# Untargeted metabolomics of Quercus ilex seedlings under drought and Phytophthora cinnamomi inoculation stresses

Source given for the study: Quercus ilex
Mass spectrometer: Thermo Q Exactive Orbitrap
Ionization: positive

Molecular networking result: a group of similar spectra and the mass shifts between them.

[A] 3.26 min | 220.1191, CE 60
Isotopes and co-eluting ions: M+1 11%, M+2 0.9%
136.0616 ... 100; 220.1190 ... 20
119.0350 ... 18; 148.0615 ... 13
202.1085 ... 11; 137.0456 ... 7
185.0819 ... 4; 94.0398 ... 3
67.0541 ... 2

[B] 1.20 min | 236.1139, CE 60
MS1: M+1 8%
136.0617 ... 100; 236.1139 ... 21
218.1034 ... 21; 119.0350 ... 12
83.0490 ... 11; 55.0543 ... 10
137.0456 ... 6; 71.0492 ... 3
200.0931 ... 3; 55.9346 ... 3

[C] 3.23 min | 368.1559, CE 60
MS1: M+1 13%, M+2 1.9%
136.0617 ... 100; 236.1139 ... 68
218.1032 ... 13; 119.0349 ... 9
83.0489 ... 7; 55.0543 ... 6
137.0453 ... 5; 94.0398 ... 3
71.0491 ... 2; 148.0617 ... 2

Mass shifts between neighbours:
B - A: 15.9948 (+O)
C - B: 132.0420 (+C5H8O4)

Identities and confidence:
A: Putatively Zeatin (C10H13N5O, [M+H]+): CC(=CCNc1ncnc2nc[nH]c12)CO. Belongs to Organoheterocyclic compounds > Imidazopyrimidines.
B: Main product ions: 218.1034 C10H12N5O+, 136.0617 C5H6N5+. C10H14N5O2+; most likely C10H13N5O2 as [M+H]+. No structure assigned. Likely class: Imidazopyrimidines. (p = 0.99)
C: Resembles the [M+H]+ spectrum of N-2-Hydroxycyclopentyladenosine (OCC1OC(n2cnc3c(NC4CCCC4O)ncnc32)C(O)C1O, m/z 352.1615); the precursor differs by +O. (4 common, 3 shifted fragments) Likely C15H21N5O6, observed as [M+H]+. Probably an extra oxygen (hydroxylated or oxidized form); the site is not known. The scaffold is a hypothesis.
